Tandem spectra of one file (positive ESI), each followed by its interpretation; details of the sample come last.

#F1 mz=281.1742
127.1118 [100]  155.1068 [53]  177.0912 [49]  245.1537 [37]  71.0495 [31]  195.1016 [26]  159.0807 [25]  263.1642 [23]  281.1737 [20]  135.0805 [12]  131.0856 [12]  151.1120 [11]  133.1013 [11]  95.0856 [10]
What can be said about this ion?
Ion formula C16H25O4+; adduct and structure open. Observed at 3.4 min.
Assigned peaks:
  281.1737 precursor
  263.1642 C16H23O3+ (H2O lost)
  245.1537 C16H21O2+ (2 H2O lost)
  195.1016 C11H15O3+ (C5H10O lost)
  177.0912 C11H13O2+ (C5H12O2 lost)
  155.1068 C9H15O2+ (C7H10O2 lost)
  151.1120 C10H15O+ (C6H10O3 lost)
  135.0805 C9H11O+ (C7H14O3 lost)
  131.0856 C10H11+ (C6H14O4 lost)
  127.1118 C8H15O+ (C8H10O3 lost)
  95.0856 C7H11+ (C9H14O4 lost)
  71.0495 C4H7O+

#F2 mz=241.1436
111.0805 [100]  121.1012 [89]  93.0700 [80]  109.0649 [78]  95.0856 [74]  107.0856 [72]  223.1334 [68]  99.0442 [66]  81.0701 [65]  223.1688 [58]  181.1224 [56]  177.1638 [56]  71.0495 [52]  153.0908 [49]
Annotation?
Ion formula C13H21O4+; adduct and structure open. Observed at 3.4 min.
Assigned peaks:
  223.1334 C13H19O3+ (H2O lost)
  181.1224 C11H17O2+ (C2H4O2 lost)
  153.0908 C9H13O2+ (C4H8O2 lost)
  111.0805 C7H11O+ (C6H10O3 lost)
  109.0649 C7H9O+ (C6H12O3 lost)
  107.0856 C8H11+ (C5H10O4 lost)
  99.0442 C5H7O2+ (C8H14O2 lost)
  95.0856 C7H11+ (C6H10O4 lost)
  93.0700 C7H9+ (C6H12O4 lost)
  81.0701 C6H9+ (C7H12O4 lost)
  71.0495 C4H7O+ (C9H14O3 lost)

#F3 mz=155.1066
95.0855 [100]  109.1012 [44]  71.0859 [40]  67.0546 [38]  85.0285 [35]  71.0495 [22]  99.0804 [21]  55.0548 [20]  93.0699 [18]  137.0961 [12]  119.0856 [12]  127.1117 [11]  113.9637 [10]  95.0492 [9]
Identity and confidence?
Ion formula C9H15O2+; adduct and structure open. Observed at 3.4 min.
Assigned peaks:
  137.0961 C9H13O+ (H2O lost)
  127.1117 C8H15O+ (CO lost)
  119.0856 C9H11+ (2 H2O lost)
  109.1012 C8H13+ (CH2O2 lost)
  99.0804 C6H11O+ (C3H4O lost)
  95.0855 C7H11+ (C2H4O2 lost)
  95.0492 C6H7O+ (C3H8O lost)
  93.0699 C7H9+ (C2H6O2 lost)
  85.0285 C4H5O2+ (C5H10 lost)
  71.0859 C5H11+ (C4H4O2 lost)
  71.0495 C4H7O+ (C5H8O lost)
  67.0546 C5H7+ (C4H8O2 lost)
  55.0548 C4H7+ (C5H8O2 lost)

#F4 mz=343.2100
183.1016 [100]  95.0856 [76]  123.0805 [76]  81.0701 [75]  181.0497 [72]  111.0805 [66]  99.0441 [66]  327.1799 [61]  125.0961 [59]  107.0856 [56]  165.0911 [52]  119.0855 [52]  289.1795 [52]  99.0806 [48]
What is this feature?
Ion formula C18H31O6+; adduct and structure open. Another ion of the same compound would help confirm this. Observed at 3.5 min.
Assigned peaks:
  327.1799 C17H27O6+ (CH4 lost)
  289.1795 C18H25O3+ (3 H2O lost)
  183.1016 C10H15O3+ (C8H16O3 lost)
  181.0497 C9H9O4+ (C9H22O2 lost)
  165.0911 C10H13O2+ (C8H18O4 lost)
  119.0855 C9H11+
  111.0805 C7H11O+
  107.0856 C8H11+
  99.0806 C6H11O+
  99.0441 C5H7O2+
  95.0856 C7H11+
  81.0701 C6H9+

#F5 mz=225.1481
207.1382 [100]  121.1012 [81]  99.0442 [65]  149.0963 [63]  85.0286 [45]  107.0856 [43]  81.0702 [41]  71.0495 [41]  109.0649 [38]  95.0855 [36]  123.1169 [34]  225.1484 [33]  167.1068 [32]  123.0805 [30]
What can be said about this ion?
Ion C13H21O3+, likely [M+H]+ of C13H20O3; structure open. Observed at 3.5 min.
Assigned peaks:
  225.1484 precursor
  207.1382 C13H19O2+ (H2O lost)
  167.1068 C10H15O2+ (C3H6O lost)
  149.0963 C10H13O+ (C3H8O2 lost)
  123.1169 C9H15+ (C4H6O3 lost)
  109.0649 C7H9O+ (C6H12O2 lost)
  107.0856 C8H11+ (C5H10O3 lost)
  99.0442 C5H7O2+ (C8H14O lost)
  95.0855 C7H11+ (C6H10O3 lost)
  85.0286 C4H5O2+ (C9H16O lost)
  81.0702 C6H9+ (C7H12O3 lost)
  71.0495 C4H7O+ (C9H14O2 lost)

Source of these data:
Source: Homo sapiens
Instrument: Q Exactive
This injection: clinical group: healthy; material: vagina; method: C18 positive ESI, Q Exactive; extract: ethanol-water (9:1)
Dataset: Amerindians UrbanizationGradient
